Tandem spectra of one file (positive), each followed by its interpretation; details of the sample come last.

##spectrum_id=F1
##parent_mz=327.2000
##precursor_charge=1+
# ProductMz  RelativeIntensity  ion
73.029  246  C3H5O2+
87.044  98  C4H7O2+
89.060  1000  C4H9O2+
90.063  22
98.984  96
133.086  560  C6H13O3+
134.089  26
177.112  163  C8H17O4+
195.122  26
200.790  20
283.175  240  C12H27O7+
Interpretation: [M+H]+ of C14H30O8: heptaethylene glycol, OCCOCCOCCOCCOCCOCCOCCO, or an isomer much like it. Class: Organooxygen compounds. (p = 0.96). Retention 512 s.
Ranked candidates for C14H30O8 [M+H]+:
  heptaethylene glycol, OCCOCCOCCOCCOCCOCCOCCO 0.50
  none of these 0.50

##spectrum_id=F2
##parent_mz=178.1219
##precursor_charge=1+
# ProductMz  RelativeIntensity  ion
58.066  205  C3H8N+
59.061  21
59.073  15
73.028  26
88.021  24
91.054  98  C7H7+
95.060  25
97.076  18
109.076  15
119.049  472  C8H7O+
120.052  47
121.076  14
126.066  15
135.091  26
136.087  71
137.071  22
137.082  23
137.094  26
137.107  55
138.091  26  C8H12NO+
138.102  22
150.102  17
160.087  14
161.071  26
161.107  30
162.102  19
178.122  1000  C11H16NO+ precursor
Interpretation: Composition C11H16NO+; not identified further. (p = 1.00). Retention 455 s.
Ranked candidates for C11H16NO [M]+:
  (2-formylphenyl)methyl-trimethylazanium, C[N+](C)(C)Cc1ccccc1C=O 0.08
  (3-formylphenyl)methyl-trimethylazanium, C[N+](C)(C)Cc1cccc(C=O)c1 0.05
  none of these 0.87

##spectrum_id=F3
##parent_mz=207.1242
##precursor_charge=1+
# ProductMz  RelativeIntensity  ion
58.065  45  C3H8N+
59.060  27
73.065  23
81.042  57
83.060  141  C4H7N2+
84.044  27
107.060  26
115.964  37
124.087  269  C6H10N3+
125.071  44  C6H9N2O+
148.087  207  C8H10N3+
149.060  25
149.071  93  C8H9N2O+
149.107  27
150.066  51  C7H8N3O+
164.118  25
165.113  1000  C8H13N4+
166.059  37
166.097  303  C8H12N3O+
166.117  82
167.080  53
167.101  22
190.097  89  C10H12N3O+
207.125  345  C10H15N4O+ precursor
Interpretation: Composition C10H15N4O+; not identified further. (p = 1.00). Retention 420 s.

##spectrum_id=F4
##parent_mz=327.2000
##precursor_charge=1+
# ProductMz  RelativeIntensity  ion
73.029  313  C3H5O2+
87.044  142  C4H7O2+
89.060  1000  C4H9O2+
90.063  26
98.984  57
107.070  24
119.086  25
133.086  594  C6H13O3+
134.089  29
135.080  25
177.112  128  C8H17O4+
224.897  27
264.873  82
283.174  188  C12H27O7+
327.200  31  C14H31O8+ precursor
Interpretation: [M+H]+ of C14H30O8: heptaethylene glycol, OCCOCCOCCOCCOCCOCCOCCO, or an isomer much like it. Class: Organooxygen compounds. (p = 0.96). Retention 492 s.
Ranked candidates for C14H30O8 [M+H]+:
  heptaethylene glycol, OCCOCCOCCOCCOCCOCCOCCO 0.50
  none of these 0.50

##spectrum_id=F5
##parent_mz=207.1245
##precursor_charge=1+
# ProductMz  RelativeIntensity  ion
58.066  33
59.061  24
73.065  22
81.043  78
83.061  163  C4H7N2+
84.045  34
107.061  34
115.964  22
124.087  252  C6H10N3+
125.071  37
148.087  237  C8H10N3+
149.060  31
149.071  76  C8H9N2O+
149.108  30
150.066  29
164.119  26
165.114  1000  C8H13N4+
166.059  44
166.097  300  C8H12N3O+
166.117  67
167.080  51
190.097  82  C10H12N3O+
191.094  23
207.124  331  C10H15N4O+ precursor
Interpretation: Ion C10H15N4O+, likely [M+H]+ of C10H14N4O; structure open. (p = 0.78). Retention 452 s.

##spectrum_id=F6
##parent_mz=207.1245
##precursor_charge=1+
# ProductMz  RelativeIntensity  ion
58.065  39
73.064  24
81.042  68
83.061  131  C4H7N2+
84.044  29
107.060  34
115.964  25
123.044  20
124.087  230  C6H10N3+
125.070  38
148.087  203  C8H10N3+
149.059  33
149.071  90  C8H9N2O+
150.066  28
164.118  28
165.114  1000  C8H13N4+
166.060  29
166.097  292  C8H12N3O+
166.117  65
167.081  41
190.097  93  C10H12N3O+
191.092  28
207.125  319  C10H15N4O+ precursor
Interpretation: Ion C10H15N4O+, likely [M+H]+ of C10H14N4O; structure open. (p = 0.78). Retention 430 s.

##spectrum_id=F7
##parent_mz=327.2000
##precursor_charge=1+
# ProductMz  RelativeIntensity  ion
61.905  20
73.029  155  C3H5O2+
84.959  20
87.044  94  C4H7O2+
89.060  1000  C4H9O2+
98.984  106
133.086  488  C6H13O3+
177.112  116  C8H17O4+
251.897  21
283.175  209  C12H27O7+
304.262  25
Interpretation: [M+H]+ of C14H30O8: heptaethylene glycol, OCCOCCOCCOCCOCCOCCOCCO, or an isomer much like it. Class: Organooxygen compounds. (p = 0.96). Retention 532 s.
Ranked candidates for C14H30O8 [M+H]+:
  heptaethylene glycol, OCCOCCOCCOCCOCCOCCOCCO 0.50
  none of these 0.50

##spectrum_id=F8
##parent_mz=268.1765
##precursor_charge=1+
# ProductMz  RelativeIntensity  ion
50.911  49
55.055  67  C4H7+
69.070  81  C5H9+
73.029  1000  C3H5O2+
81.070  248  C6H9+
84.960  73
85.065  63  C5H9O+
87.044  112  C4H7O2+
89.060  776  C4H9O2+
93.070  74  C7H9+
97.065  70  C6H9O+
99.081  86  C6H11O+
109.101  63  C8H13+
112.043  56
133.086  412  C6H13O3+
135.080  54  C9H11O+
136.061  246
167.106  78  C10H15O2+
181.806  57
195.123  115  C8H19O5+
198.988  63
209.117  74
216.891  224
220.906  90
221.935  51
244.886  120
Interpretation: Composition C11H26NO6+; not identified further. (p = 0.90). Retention 515 s.

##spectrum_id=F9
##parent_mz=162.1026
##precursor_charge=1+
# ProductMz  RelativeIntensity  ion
81.045  6  C4H5N2+
90.977  79
94.065  9  C6H8N+
95.060  7  C5H7N2+
105.034  83
121.016  25
121.076  41  C7H9N2+
122.071  86  C6H8N3+
122.084  30  C7H10N2+•
122.097  15  C8H12N+
123.079  35
135.092  20  C8H11N2+
136.087  19  C7H10N3+
139.027  24
140.082  25
144.055  6
145.076  20  C9H9N2+
146.071  19  C8H8N3+
147.079  9  C8H9N3+•
162.103  1000  C9H12N3+ precursor
Interpretation: Composition C9H12N3+; not identified further. (p = 0.96). Retention 448 s.

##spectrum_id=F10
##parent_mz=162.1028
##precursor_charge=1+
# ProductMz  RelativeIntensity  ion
62.982  7
90.977  76
94.065  21  C6H8N+
95.010  5
95.060  7  C5H7N2+
105.033  99
109.076  5  C6H9N2+
119.060  7  C7H7N2+
120.080  7  C8H10N+
121.016  42
121.076  45  C7H9N2+
122.071  128  C6H8N3+
122.084  31  C7H10N2+•
122.096  6  C8H12N+
123.079  48
133.076  5  C8H9N2+
134.071  6  C7H8N3+
135.091  28  C8H11N2+
136.086  32  C7H10N3+
139.026  27
140.082  62
144.055  5
145.076  21  C9H9N2+
146.071  24  C8H8N3+
147.079  7
162.102  1000  C9H12N3+ precursor
Interpretation: Composition C9H12N3+; not identified further. (p = 0.96). Retention 416 s.

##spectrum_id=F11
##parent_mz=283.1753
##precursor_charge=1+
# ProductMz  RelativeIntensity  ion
73.029  205
87.044  116  C4H7O2+
89.060  1000  C4H9O2+
99.044  27
105.034  30
109.101  24
133.086  570  C6H13O3+
151.096  25  C6H15O4+
163.075  34
177.112  84  C8H17O4+
195.122  34  C8H19O5+
208.884  23
232.928  21
239.149  384  C10H23O6+
265.143  23
267.143  23
283.176  24  C12H27O7+ precursor
Interpretation: [M+H]+ of C12H26O7. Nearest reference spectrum Hexaethylene glycol, OCCOCCOCCOCCOCCOCCO; the fit is partial, so an isomer is as likely. Compound class: Organic oxygen compounds / Organooxygen compounds. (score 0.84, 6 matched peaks). Retention 501 s.

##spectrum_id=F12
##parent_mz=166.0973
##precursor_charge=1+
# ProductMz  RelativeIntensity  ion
59.061  48  C2H7N2+
81.042  22
83.060  148  C4H7N2+
107.060  31
124.087  1000  C6H10N3+
125.071  90  C6H9N2O+
125.082  186
125.090  58
148.087  116  C8H10N3+
149.082  29
166.097  386  C8H12N3O+ precursor
Interpretation: Composition C8H12N3O+; not identified further. (p = 0.99). Retention 461 s.

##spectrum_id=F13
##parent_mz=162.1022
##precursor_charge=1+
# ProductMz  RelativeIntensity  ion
62.982  6
90.977  78
94.065  15  C6H8N+
95.061  6  C5H7N2+
105.034  78
119.060  5  C7H7N2+
121.016  23
121.076  38  C7H9N2+
122.071  100  C6H8N3+
122.084  25  C7H10N2+•
123.079  38
135.091  23  C8H11N2+
136.087  26  C7H10N3+
139.027  21
140.082  35
144.056  8
145.076  15  C9H9N2+
146.071  20  C8H8N3+
147.079  15  C8H9N3+•
162.103  1000  C9H12N3+ precursor
Interpretation: Composition C9H12N3+; not identified further. (p = 0.96). Retention 437 s.

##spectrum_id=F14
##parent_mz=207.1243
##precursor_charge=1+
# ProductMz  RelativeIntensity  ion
58.066  44  C3H8N+
59.061  36
73.065  28
81.043  79
83.061  151  C4H7N2+
84.045  39
107.060  42  C6H7N2+
115.964  31
124.087  254  C6H10N3+
125.071  35
148.087  228  C8H10N3+
149.060  24
149.071  85  C8H9N2O+
149.108  25
150.066  47  C7H8N3O+
164.119  26
165.114  1000  C8H13N4+
166.059  40
166.098  277  C8H12N3O+
166.117  87
167.081  47
190.097  98  C10H12N3O+
207.124  324  C10H15N4O+ precursor
Interpretation: Ion C10H15N4O+, likely [M+H]+ of C10H14N4O; structure open. (p = 0.78). Retention 441 s.

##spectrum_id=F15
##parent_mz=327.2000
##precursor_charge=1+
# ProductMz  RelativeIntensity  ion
73.029  188  C3H5O2+
87.044  113  C4H7O2+
89.060  1000  C4H9O2+
98.984  77
133.086  536  C6H13O3+
177.112  56  C8H17O4+
226.894  26
239.086  28
283.174  260  C12H27O7+
327.199  47  C14H31O8+ precursor
Interpretation: [M+H]+ of C14H30O8: heptaethylene glycol, OCCOCCOCCOCCOCCOCCOCCO, or an isomer much like it. Class: Organooxygen compounds. (p = 0.96). Retention 502 s.
Ranked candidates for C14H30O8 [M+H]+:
  heptaethylene glycol, OCCOCCOCCOCCOCCOCCOCCO 0.50
  none of these 0.50

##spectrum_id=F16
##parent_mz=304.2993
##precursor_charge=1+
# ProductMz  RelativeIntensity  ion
58.065  156  C3H8N+
59.061  30
64.978  38
76.043  18
87.977  69
91.054  524  C7H7+
92.058  35
101.071  93
104.009  16
113.060  67
170.030  122
190.020  19
212.237  259  C14H30N+
213.240  22
304.299  1000  C21H38N+ precursor
Interpretation: [M]+ of C21H38N: Benzododecinium, CCCCCCCCCCCC[N+](C)(C)Cc1ccccc1, or an isomer much like it. Class: Benzene and substituted derivatives. (p = 0.95). Retention 453 s.
Ranked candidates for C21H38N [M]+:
  Benzododecinium, CCCCCCCCCCCC[N+](C)(C)Cc1ccccc1 0.95
  none of these 0.05

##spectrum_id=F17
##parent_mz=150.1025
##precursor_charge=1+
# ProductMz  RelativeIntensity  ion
58.066  9
68.050  41  C4H6N+
69.045  17  C3H5N2+
82.065  13  C5H8N+
83.060  22  C4H7N2+
89.060  9
91.054  66  C7H7+
93.045  10
93.070  7
95.060  11
105.034  43
107.060  12  C6H7N2+
107.967  7
108.056  17  C5H6N3+
108.080  15  C7H10N+
109.076  281  C6H9N2+
110.060  78
110.071  44  C5H8N3+
110.084  203
111.055  8
111.079  8
111.087  17
123.092  40
126.066  9
132.080  11
133.076  187  C8H9N2+
134.071  91  C7H8N3+
150.102  1000  C8H12N3+ precursor
Interpretation: Composition C8H12N3+; not identified further. (p = 1.00). Retention 460 s.

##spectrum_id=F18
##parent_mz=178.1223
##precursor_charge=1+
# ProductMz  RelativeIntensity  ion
58.066  213  C3H8N+
59.061  12
59.073  17
73.029  13
88.022  15
91.054  104  C7H7+
95.060  21
96.081  12
97.076  27
109.076  16
119.049  470  C8H7O+
120.053  39
121.076  15
126.066  14
135.091  20
136.087  64
137.071  21
137.082  19
137.094  13
137.107  39
138.091  19  C8H12NO+
138.102  16
150.102  17
160.087  15
161.070  13
161.108  29
162.102  15
178.122  1000  C11H16NO+ precursor
Interpretation: Composition C11H16NO+; not identified further. (p = 1.00). Retention 445 s.
Ranked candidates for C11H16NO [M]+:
  (2-formylphenyl)methyl-trimethylazanium, C[N+](C)(C)Cc1ccccc1C=O 0.08
  (3-formylphenyl)methyl-trimethylazanium, C[N+](C)(C)Cc1cccc(C=O)c1 0.05
  none of these 0.87

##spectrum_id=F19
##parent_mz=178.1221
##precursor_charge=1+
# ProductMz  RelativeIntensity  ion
56.050  10
58.066  190  C3H8N+
59.073  18
88.021  11
91.054  97  C7H7+
95.061  9
96.081  11
97.076  15
119.049  438  C8H7O+
120.052  37
120.080  10
124.087  10
135.092  16
136.087  59
137.071  21
137.082  17
137.094  13
137.107  26
138.091  15
138.102  12
150.102  12
161.071  9
161.107  27
162.102  14
178.122  1000  C11H16NO+ precursor
Interpretation: Composition C11H16NO+; not identified further. (p = 1.00). Retention 423 s.
Ranked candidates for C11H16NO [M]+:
  (2-formylphenyl)methyl-trimethylazanium, C[N+](C)(C)Cc1ccccc1C=O 0.08
  (3-formylphenyl)methyl-trimethylazanium, C[N+](C)(C)Cc1cccc(C=O)c1 0.05
  none of these 0.87

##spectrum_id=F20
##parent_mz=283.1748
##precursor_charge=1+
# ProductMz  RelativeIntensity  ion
73.029  159
87.044  87  C4H7O2+
89.060  1000  C4H9O2+
133.086  573  C6H13O3+
151.096  25  C6H15O4+
177.112  64  C8H17O4+
195.122  31  C8H19O5+
239.149  387  C10H23O6+
267.146  22
283.177  58  C12H27O7+ precursor
Interpretation: [M+H]+ of Hexaethylene glycol (C12H26O7); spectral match. O(CCOCCO)CCOCCOCCOCCO No standard was run, so an isomer is possible. Class: Organooxygen compounds. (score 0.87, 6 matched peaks). Retention 531 s.

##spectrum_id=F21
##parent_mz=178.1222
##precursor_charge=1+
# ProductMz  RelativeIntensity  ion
56.050  10
58.066  189  C3H8N+
59.061  12
59.073  18
73.029  13
88.022  11
91.054  108  C7H7+
92.057  10
95.060  11
96.081  10
97.076  15
119.049  447  C8H7O+
120.052  38
121.076  12
135.092  12
136.087  55
137.071  17
137.082  13
137.095  10
137.107  24
138.091  9
138.102  11
161.071  10
161.108  13
178.122  1000  C11H16NO+ precursor
Interpretation: Composition C11H16NO+; not identified further. (p = 1.00). Retention 413 s.
Ranked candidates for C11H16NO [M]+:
  (2-formylphenyl)methyl-trimethylazanium, C[N+](C)(C)Cc1ccccc1C=O 0.08
  (3-formylphenyl)methyl-trimethylazanium, C[N+](C)(C)Cc1cccc(C=O)c1 0.05
  none of these 0.87

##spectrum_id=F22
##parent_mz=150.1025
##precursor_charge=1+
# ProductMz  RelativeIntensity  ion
58.066  6
68.050  63  C4H6N+
69.045  22  C3H5N2+
82.065  18  C5H8N+
83.061  25  C4H7N2+
89.060  24
91.054  53  C7H7+
93.045  8
105.034  41
107.060  12  C6H7N2+
107.967  10
108.056  27  C5H6N3+
108.080  18  C7H10N+
109.076  285  C6H9N2+
110.060  80
110.071  35  C5H8N3+
110.084  216
111.079  16
111.087  13
122.071  12  C6H8N3+
123.092  54
133.076  156  C8H9N2+
134.071  80  C7H8N3+
141.066  6
150.103  1000  C8H12N3+ precursor
Interpretation: Composition C8H12N3+; not identified further. (p = 1.00). Retention 435 s.

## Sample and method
Sample origin: Homo sapiens
Mass spectrometer: Q Exactive
Study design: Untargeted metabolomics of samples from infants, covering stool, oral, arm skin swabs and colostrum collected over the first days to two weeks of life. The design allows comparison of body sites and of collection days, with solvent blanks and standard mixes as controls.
Extract: ethanol-water (9:1)
Method: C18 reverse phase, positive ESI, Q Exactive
Material: oral cavity swab
Time: day 4
Tags: SEED, untargeted metabolomics, fecal
